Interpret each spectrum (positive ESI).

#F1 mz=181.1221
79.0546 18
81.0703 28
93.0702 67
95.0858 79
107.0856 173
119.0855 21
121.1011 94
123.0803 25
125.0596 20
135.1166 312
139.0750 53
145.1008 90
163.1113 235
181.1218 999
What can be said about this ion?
[M+H]+, C11H16O2, CC1(C)CCCC2(C)OC(=O)C=C12, Dihydroactinidiolide [level 2]. Belongs to Organoheterocyclic compounds > Benzofurans. Retention 4.7 min.
Peaks:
  181.1218 = precursor
  163.1113 = C11H15O+ (loss of H2O)
  145.1008 = C11H13+ (loss of 2 H2O)
  139.0750 = C8H11O2+ (loss of C3H6)
  135.1166 = C10H15+ (loss of CH2O2)
  125.0596 = C7H9O2+ (loss of C4H8)
  123.0803 = C8H11O+ (loss of C3H6O)
  121.1011 = C9H13+ (loss of C2H4O2)
  119.0855 = C9H11+ (loss of C2H6O2)
  107.0856 = C8H11+ (loss of C3H6O2)
  95.0858 = C7H11+ (loss of C4H6O2)
  93.0702 = C7H9+ (loss of C4H8O2)
  81.0703 = C6H9+
  79.0546 = C6H7+

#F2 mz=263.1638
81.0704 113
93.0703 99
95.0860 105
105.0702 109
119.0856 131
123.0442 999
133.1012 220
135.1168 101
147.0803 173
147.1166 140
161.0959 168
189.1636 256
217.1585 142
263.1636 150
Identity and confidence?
Ion formula C16H23O3+; adduct and structure open. Estimated probability 0.99. Retention 4.7 min.
Peaks:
  263.1636 = precursor
  217.1585 = C15H21O+ (loss of CH2O2)
  189.1636 = C14H21+ (loss of C2H2O3)
  161.0959 = C11H13O+
  147.1166 = C11H15+
  147.0803 = C10H11O+
  135.1168 = C10H15+
  133.1012 = C10H13+
  123.0442 = C7H7O2+
  119.0856 = C9H11+
  105.0702 = C8H9+
  95.0860 = C7H11+
  93.0703 = C7H9+
  81.0704 = C6H9+

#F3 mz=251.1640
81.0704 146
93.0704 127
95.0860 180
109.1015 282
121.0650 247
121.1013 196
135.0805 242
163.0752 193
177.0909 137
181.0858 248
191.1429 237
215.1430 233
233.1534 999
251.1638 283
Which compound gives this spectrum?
Likely formula C15H22O3 ([M+H]+, ion C15H23O3+). Class: Prenol lipids. Estimated probability 0.94. Retention 4.8 min.
Peaks:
  251.1638 = precursor
  233.1534 = C15H21O2+ (loss of H2O)
  215.1430 = C15H19O+ (loss of 2 H2O)
  191.1429 = C13H19O+ (loss of C2H4O2)
  181.0858 = C10H13O3+ (loss of C5H10)
  177.0909 = C11H13O2+ (loss of C4H10O)
  163.0752 = C10H11O2+ (loss of C5H12O)
  135.0805 = C9H11O+
  121.1013 = C9H13+
  121.0650 = C8H9O+
  109.1015 = C8H13+
  95.0860 = C7H11+
  93.0704 = C7H9+
  81.0704 = C6H9+

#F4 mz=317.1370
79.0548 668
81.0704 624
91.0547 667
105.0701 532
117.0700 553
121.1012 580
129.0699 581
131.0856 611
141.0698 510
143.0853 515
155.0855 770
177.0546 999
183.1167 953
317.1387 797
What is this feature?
Best ion formula, uncertain: C18H21O5+. Estimated probability 0.53. Retention 4.8 min.
Peaks:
  317.1387 = precursor
  183.1167 = C14H15+
  177.0546 = C10H9O3+
  155.0855 = C12H11+
  143.0853 = C11H11+
  141.0698 = C11H9+
  131.0856 = C10H11+
  129.0699 = C10H9+
  121.1012 = C9H13+
  117.0700 = C9H9+
  105.0701 = C8H9+
  91.0547 = C7H7+
  81.0704 = C6H9+
  79.0548 = C6H7+

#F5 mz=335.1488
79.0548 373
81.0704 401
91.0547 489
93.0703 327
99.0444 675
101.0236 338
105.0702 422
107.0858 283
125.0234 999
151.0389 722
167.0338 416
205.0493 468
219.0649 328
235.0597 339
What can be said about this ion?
Ion formula C18H23O6+; adduct and structure open. Estimated probability 1.00. Retention 4.8 min.
Peaks:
  235.0597 = C12H11O5+
  219.0649 = C12H11O4+
  205.0493 = C11H9O4+
  167.0338 = C8H7O4+
  151.0389 = C8H7O3+
  125.0234 = C6H5O3+
  107.0858 = C8H11+
  105.0702 = C8H9+
  101.0236 = C4H5O3+
  99.0444 = C5H7O2+
  93.0703 = C7H9+
  91.0547 = C7H7+
  81.0704 = C6H9+
  79.0548 = C6H7+

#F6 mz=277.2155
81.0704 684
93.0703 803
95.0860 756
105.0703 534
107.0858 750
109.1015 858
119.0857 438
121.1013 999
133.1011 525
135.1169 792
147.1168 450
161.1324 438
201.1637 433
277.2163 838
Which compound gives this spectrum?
Ion formula C18H29O2+; adduct and structure open. Class: Fatty Acyls. Estimated probability 1.00. Retention 4.9 min.
Peaks:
  277.2163 = precursor
  201.1637 = C15H21+ (loss of C3H8O2)
  161.1324 = C12H17+
  147.1168 = C11H15+
  135.1169 = C10H15+
  133.1011 = C10H13+
  121.1013 = C9H13+
  119.0857 = C9H11+
  109.1015 = C8H13+
  107.0858 = C8H11+
  105.0703 = C8H9+
  95.0860 = C7H11+
  93.0703 = C7H9+
  81.0704 = C6H9+

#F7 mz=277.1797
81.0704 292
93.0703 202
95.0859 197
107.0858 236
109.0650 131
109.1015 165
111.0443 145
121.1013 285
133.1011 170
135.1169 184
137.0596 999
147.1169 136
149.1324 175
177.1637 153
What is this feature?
Ion formula C17H25O3+; adduct and structure open. Estimated probability 1.00. Retention 4.9 min.
Peaks:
  177.1637 = C13H21+
  149.1324 = C11H17+
  147.1169 = C11H15+
  137.0596 = C8H9O2+
  135.1169 = C10H15+
  133.1011 = C10H13+
  121.1013 = C9H13+
  111.0443 = C6H7O2+
  109.1015 = C8H13+
  109.0650 = C7H9O+
  107.0858 = C8H11+
  95.0859 = C7H11+
  93.0703 = C7H9+
  81.0704 = C6H9+

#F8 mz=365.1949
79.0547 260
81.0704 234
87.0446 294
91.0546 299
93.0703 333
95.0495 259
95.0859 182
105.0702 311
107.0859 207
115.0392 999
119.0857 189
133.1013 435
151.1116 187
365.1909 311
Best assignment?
Ion formula C20H29O6+; adduct and structure open. Estimated probability 1.00. Retention 5.0 min.
Peaks:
  151.1116 = C10H15O+
  133.1013 = C10H13+
  119.0857 = C9H11+
  115.0392 = C5H7O3+
  107.0859 = C8H11+
  105.0702 = C8H9+
  95.0859 = C7H11+
  95.0495 = C6H7O+
  93.0703 = C7H9+
  91.0546 = C7H7+
  87.0446 = C4H7O2+
  81.0704 = C6H9+
  79.0547 = C6H7+

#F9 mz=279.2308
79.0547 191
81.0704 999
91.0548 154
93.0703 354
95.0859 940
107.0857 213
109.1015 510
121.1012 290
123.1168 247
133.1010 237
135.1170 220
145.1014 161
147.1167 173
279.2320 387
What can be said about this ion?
Ion formula C18H31O2+; adduct and structure open. Class: Fatty Acyls. Estimated probability 1.00. Retention 5.0 min.
Peaks:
  279.2320 = precursor
  147.1167 = C11H15+
  145.1014 = C11H13+
  135.1170 = C10H15+
  133.1010 = C10H13+
  123.1168 = C9H15+
  121.1012 = C9H13+
  109.1015 = C8H13+
  107.0857 = C8H11+
  95.0859 = C7H11+
  93.0703 = C7H9+
  91.0548 = C7H7+
  81.0704 = C6H9+
  79.0547 = C6H7+

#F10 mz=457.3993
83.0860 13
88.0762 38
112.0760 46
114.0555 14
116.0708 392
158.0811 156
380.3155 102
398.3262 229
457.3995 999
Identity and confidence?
Ion formula C26H53N2O4+; adduct and structure open. Estimated probability 0.99. Retention 5.0 min.
Peaks:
  457.3995 = precursor
  398.3262 = C23H44NO4+ (loss of C3H9N)
  380.3155 = C23H42NO3+ (loss of C3H11NO)
  158.0811 = C7H12NO3+
  116.0708 = C5H10NO2+
  112.0760 = C6H10NO+
  88.0762 = C4H10NO+

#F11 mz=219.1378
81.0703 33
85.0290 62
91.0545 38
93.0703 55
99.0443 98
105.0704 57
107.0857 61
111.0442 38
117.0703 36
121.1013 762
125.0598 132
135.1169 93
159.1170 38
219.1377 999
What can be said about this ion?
Ion formula C14H19O2+; adduct and structure open. Estimated probability 1.00. Retention 5.0 min.
Peaks:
  219.1377 = precursor
  159.1170 = C12H15+ (loss of C2H4O2)
  135.1169 = C10H15+ (loss of C4H4O2)
  125.0598 = C7H9O2+ (loss of C7H10)
  121.1013 = C9H13+ (loss of C5H6O2)
  117.0703 = C9H9+
  111.0442 = C6H7O2+
  107.0857 = C8H11+
  105.0704 = C8H9+
  99.0443 = C5H7O2+
  93.0703 = C7H9+
  91.0545 = C7H7+
  85.0290 = C4H5O2+
  81.0703 = C6H9+

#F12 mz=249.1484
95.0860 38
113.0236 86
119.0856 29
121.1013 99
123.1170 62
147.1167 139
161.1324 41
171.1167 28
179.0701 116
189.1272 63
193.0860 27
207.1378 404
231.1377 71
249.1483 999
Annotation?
Ion formula C15H21O3+; adduct and structure open. Estimated probability 1.00. Retention 5.0 min.
Peaks:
  249.1483 = precursor
  231.1377 = C15H19O2+ (loss of H2O)
  207.1378 = C13H19O2+ (loss of C2H2O)
  193.0860 = C11H13O3+ (loss of C4H8)
  189.1272 = C13H17O+ (loss of C2H4O2)
  179.0701 = C10H11O3+ (loss of C5H10)
  171.1167 = C13H15+ (loss of C2H6O3)
  161.1324 = C12H17+ (loss of C3H4O3)
  147.1167 = C11H15+
  123.1170 = C9H15+
  121.1013 = C9H13+
  119.0856 = C9H11+
  113.0236 = C5H5O3+
  95.0860 = C7H11+

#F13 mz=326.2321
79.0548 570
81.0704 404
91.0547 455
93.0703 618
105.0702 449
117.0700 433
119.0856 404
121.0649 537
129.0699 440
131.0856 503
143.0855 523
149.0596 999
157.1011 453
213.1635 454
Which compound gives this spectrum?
Ion formula C18H32NO4+; adduct and structure open. Estimated probability 0.99. Retention 5.1 min.
Peaks:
  213.1635 = C16H21+
  157.1011 = C12H13+
  149.0596 = C9H9O2+
  143.0855 = C11H11+
  131.0856 = C10H11+
  129.0699 = C10H9+
  121.0649 = C8H9O+
  119.0856 = C9H11+
  117.0700 = C9H9+
  105.0702 = C8H9+
  93.0703 = C7H9+
  91.0547 = C7H7+
  81.0704 = C6H9+
  79.0548 = C6H7+

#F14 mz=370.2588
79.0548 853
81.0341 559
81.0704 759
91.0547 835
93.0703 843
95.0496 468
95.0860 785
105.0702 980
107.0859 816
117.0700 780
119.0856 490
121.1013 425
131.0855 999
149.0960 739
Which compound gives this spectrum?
Likely formula C20H32O5 ([M+NH4]+, ion C20H36NO5+). Estimated probability 0.94. Retention 5.1 min.
Peaks:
  149.0960 = C10H13O+
  131.0855 = C10H11+
  121.1013 = C9H13+
  119.0856 = C9H11+
  117.0700 = C9H9+
  107.0859 = C8H11+
  105.0702 = C8H9+
  95.0860 = C7H11+
  95.0496 = C6H7O+
  93.0703 = C7H9+
  91.0547 = C7H7+
  81.0704 = C6H9+
  81.0341 = C5H5O+
  79.0548 = C6H7+
Ranked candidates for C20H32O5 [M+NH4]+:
  PGI2, CCCCCC(O)C=CC1C(O)CC2OC(=CCCCC(=O)O)CC21, p=0.11
  Thromboxane A2, CCCCCC(O)C=CC1OC2CC(O2)C1CC=CCCCC(=O)O, p=0.07
  something else, p=0.82

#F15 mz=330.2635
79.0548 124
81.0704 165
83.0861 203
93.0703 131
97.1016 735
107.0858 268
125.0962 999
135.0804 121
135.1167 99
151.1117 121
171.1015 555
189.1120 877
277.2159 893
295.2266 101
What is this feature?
Ion formula C18H36NO4+; adduct and structure open. Class: Fatty Acyls. Estimated probability 1.00. Retention 5.1 min.
Peaks:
  295.2266 = C18H31O3+ (loss of H2O + NH3)
  277.2159 = C18H29O2+ (loss of 2 H2O + NH3)
  189.1120 = C9H17O4+
  171.1015 = C9H15O3+
  151.1117 = C10H15O+
  135.1167 = C10H15+
  135.0804 = C9H11O+
  125.0962 = C8H13O+
  107.0858 = C8H11+
  97.1016 = C7H13+
  93.0703 = C7H9+
  83.0861 = C6H11+
  81.0704 = C6H9+
  79.0548 = C6H7+

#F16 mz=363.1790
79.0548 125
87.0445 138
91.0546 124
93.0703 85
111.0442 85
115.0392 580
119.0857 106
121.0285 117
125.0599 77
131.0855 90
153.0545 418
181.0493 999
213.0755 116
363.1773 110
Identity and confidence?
Likely formula C20H26O6 ([M+H]+, ion C20H27O6+). Estimated probability 0.81. Retention 5.2 min.
Peaks:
  363.1773 = precursor
  213.0755 = C10H13O5+
  181.0493 = C9H9O4+
  153.0545 = C8H9O3+
  131.0855 = C10H11+
  125.0599 = C7H9O2+
  121.0285 = C7H5O2+
  119.0857 = C9H11+
  115.0392 = C5H7O3+
  111.0442 = C6H7O2+
  93.0703 = C7H9+
  91.0546 = C7H7+
  87.0445 = C4H7O2+
  79.0548 = C6H7+

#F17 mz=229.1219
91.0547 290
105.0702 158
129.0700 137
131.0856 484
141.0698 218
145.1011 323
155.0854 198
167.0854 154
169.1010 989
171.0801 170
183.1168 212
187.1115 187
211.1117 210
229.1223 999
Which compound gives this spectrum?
Ion formula C15H17O2+; adduct and structure open. Estimated probability 1.00. Retention 5.2 min.
Peaks:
  229.1223 = precursor
  211.1117 = C15H15O+ (loss of H2O)
  187.1115 = C13H15O+ (loss of C2H2O)
  183.1168 = C14H15+ (loss of CH2O2)
  171.0801 = C12H11O+ (loss of C3H6O)
  169.1010 = C13H13+ (loss of C2H4O2)
  167.0854 = C13H11+ (loss of C2H6O2)
  155.0854 = C12H11+ (loss of C3H6O2)
  145.1011 = C11H13+ (loss of C4H4O2)
  141.0698 = C11H9+ (loss of C4H8O2)
  131.0856 = C10H11+ (loss of C5H6O2)
  129.0700 = C10H9+
  105.0702 = C8H9+
  91.0547 = C7H7+

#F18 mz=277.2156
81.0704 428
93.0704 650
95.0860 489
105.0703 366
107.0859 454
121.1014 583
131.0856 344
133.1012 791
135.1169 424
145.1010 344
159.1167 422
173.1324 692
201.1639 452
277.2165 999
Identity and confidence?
Ion formula C18H29O2+; adduct and structure open. Estimated probability 1.00. Retention 5.2 min.
Peaks:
  277.2165 = precursor
  201.1639 = C15H21+ (loss of C3H8O2)
  173.1324 = C13H17+
  159.1167 = C12H15+
  145.1010 = C11H13+
  135.1169 = C10H15+
  133.1012 = C10H13+
  131.0856 = C10H11+
  121.1014 = C9H13+
  107.0859 = C8H11+
  105.0703 = C8H9+
  95.0860 = C7H11+
  93.0704 = C7H9+
  81.0704 = C6H9+

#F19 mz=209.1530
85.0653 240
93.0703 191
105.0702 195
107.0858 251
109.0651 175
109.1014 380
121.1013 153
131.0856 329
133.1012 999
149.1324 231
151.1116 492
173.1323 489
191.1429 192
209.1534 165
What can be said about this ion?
Ion formula C13H21O2+; adduct and structure open. Estimated probability 1.00. Retention 5.3 min.
Peaks:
  209.1534 = precursor
  191.1429 = C13H19O+ (loss of H2O)
  173.1323 = C13H17+ (loss of 2 H2O)
  151.1116 = C10H15O+ (loss of C3H6O)
  149.1324 = C11H17+ (loss of C2H4O2)
  133.1012 = C10H13+ (loss of C3H8O2)
  131.0856 = C10H11+ (loss of C3H10O2)
  121.1013 = C9H13+ (loss of C4H8O2)
  109.1014 = C8H13+
  109.0651 = C7H9O+
  107.0858 = C8H11+
  105.0702 = C8H9+
  93.0703 = C7H9+
  85.0653 = C5H9O+

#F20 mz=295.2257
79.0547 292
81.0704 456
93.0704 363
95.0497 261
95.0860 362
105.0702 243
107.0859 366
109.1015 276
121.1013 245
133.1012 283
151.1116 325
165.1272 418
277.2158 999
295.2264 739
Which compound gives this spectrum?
Ion formula C18H31O3+; adduct and structure open. Estimated probability 1.00. Retention 5.3 min.
Peaks:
  295.2264 = precursor
  277.2158 = C18H29O2+ (loss of H2O)
  165.1272 = C11H17O+
  151.1116 = C10H15O+
  133.1012 = C10H13+
  121.1013 = C9H13+
  109.1015 = C8H13+
  107.0859 = C8H11+
  105.0702 = C8H9+
  95.0860 = C7H11+
  95.0497 = C6H7O+
  93.0704 = C7H9+
  81.0704 = C6H9+
  79.0547 = C6H7+

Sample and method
Species: Stachytarpheta cayennensis
Mass spectrometer: Q Exactive
Method: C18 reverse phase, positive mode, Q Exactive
Extract: methanol-water (4:1)
Latitude and longitude as deposited: 21.64 N, 158.07 W
Material: plant
Data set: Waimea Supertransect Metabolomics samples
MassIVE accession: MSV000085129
